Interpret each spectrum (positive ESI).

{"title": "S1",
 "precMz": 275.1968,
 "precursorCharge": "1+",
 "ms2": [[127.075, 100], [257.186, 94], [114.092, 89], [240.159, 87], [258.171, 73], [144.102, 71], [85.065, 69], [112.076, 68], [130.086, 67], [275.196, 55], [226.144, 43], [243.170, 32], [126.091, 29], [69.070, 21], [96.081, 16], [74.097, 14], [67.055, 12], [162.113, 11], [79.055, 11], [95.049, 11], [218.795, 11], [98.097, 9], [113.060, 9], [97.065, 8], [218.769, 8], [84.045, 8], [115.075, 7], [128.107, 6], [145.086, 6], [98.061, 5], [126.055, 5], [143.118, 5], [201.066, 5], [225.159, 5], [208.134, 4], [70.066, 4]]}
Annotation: Ion C13H27N2O4+, likely [M+H]+ of C13H26N2O4; structure open. RT = 72 s.
Peak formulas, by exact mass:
  m/z 67.055 C5H7+
  m/z 69.070 C5H9+
  m/z 70.066 C4H8N+
  m/z 74.097 C4H12N+
  m/z 79.055 C6H7+
  m/z 84.045 C4H6NO+
  m/z 85.065 C5H9O+
  m/z 95.049 C6H7O+
  m/z 96.081 C6H10N+
  m/z 97.065 C6H9O+
  m/z 98.061 C5H8NO+
  m/z 98.097 C6H12N+
  m/z 112.076 C6H10NO+
  m/z 113.060 C6H9O2+
  m/z 114.092 C6H12NO+
  m/z 115.075 C6H11O2+
  m/z 126.055 C6H8NO2+
  m/z 126.091 C7H12NO+
  m/z 127.075 C7H11O2+
  m/z 128.107 C7H14NO+
  m/z 130.086 C6H12NO2+
  m/z 143.118 C7H15N2O+
  m/z 144.102 C7H14NO2+
  m/z 145.086 C7H13O3+
  m/z 162.113 C7H16NO3+
  m/z 208.134 C12H18NO2+
  m/z 226.144 C12H20NO3+
  m/z 240.159 C13H22NO3+
  m/z 243.170 C12H23N2O3+
  m/z 257.186 C13H25N2O3+
  m/z 258.171 C13H24NO4+
  m/z 275.196 precursor

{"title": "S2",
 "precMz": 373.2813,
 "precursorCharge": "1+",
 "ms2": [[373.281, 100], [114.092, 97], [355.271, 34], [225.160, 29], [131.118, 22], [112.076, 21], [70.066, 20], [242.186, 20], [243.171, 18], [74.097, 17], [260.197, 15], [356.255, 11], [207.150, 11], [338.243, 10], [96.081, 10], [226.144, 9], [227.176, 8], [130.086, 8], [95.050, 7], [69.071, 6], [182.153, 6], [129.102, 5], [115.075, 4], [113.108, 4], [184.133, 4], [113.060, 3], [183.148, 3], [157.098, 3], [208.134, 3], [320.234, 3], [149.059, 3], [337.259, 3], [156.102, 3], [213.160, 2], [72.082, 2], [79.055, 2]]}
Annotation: Ion C18H37N4O4+, likely [M+H]+ of C18H36N4O4; structure open. RT = 72 s.
Peak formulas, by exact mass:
  m/z 69.071 C5H9+
  m/z 70.066 C4H8N+
  m/z 74.097 C4H12N+
  m/z 95.050 C6H7O+
  m/z 96.081 C6H10N+
  m/z 112.076 C6H10NO+
  m/z 113.108 C6H13N2+
  m/z 114.092 C6H12NO+
  m/z 115.075 C6H11O2+
  m/z 129.102 C6H13N2O+
  m/z 130.086 C6H12NO2+
  m/z 131.118 C6H15N2O+
  m/z 225.160 C12H21N2O2+
  m/z 226.144 C12H20NO3+
  m/z 227.176 C12H23N2O2+
  m/z 242.186 C12H24N3O2+
  m/z 243.171 C12H23N2O3+
  m/z 260.197 C12H26N3O3+
  m/z 355.271 C18H35N4O3+
  m/z 356.255 C18H34N3O4+
  m/z 373.281 precursor

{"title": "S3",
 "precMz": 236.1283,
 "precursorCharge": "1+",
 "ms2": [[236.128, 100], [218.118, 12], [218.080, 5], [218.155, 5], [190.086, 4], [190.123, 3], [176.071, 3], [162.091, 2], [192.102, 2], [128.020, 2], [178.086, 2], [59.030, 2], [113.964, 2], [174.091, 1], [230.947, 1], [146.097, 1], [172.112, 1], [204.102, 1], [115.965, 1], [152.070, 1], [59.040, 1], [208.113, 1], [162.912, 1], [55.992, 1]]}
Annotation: Ion formula C13H18NO3+; adduct and structure open. RT = 72 s.
Peak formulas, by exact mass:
  m/z 146.097 C10H12N+
  m/z 152.070 C8H10NO2+
  m/z 162.091 C10H12NO+
  m/z 172.112 C12H14N+
  m/z 176.071 C10H10NO2+
  m/z 178.086 C10H12NO2+
  m/z 190.086 C11H12NO2+
  m/z 190.123 C12H16NO+
  m/z 192.102 C11H14NO2+
  m/z 204.102 C12H14NO2+
  m/z 218.118 C13H16NO2+
  m/z 236.128 precursor

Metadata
Source given for the study: environmental samples
MS platform: Q Exactive
Preparation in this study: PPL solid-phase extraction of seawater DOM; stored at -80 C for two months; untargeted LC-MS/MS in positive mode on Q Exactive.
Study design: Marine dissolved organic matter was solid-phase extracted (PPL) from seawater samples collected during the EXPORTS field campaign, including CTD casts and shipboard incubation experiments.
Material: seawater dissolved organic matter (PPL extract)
Setting: shipboard incubation experiment
Method: LC-MS/MS positive mode, Q Exactive
Project: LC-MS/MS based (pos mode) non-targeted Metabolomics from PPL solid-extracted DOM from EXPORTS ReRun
Tags: dom, EXPORTS, Marine Metabolomics
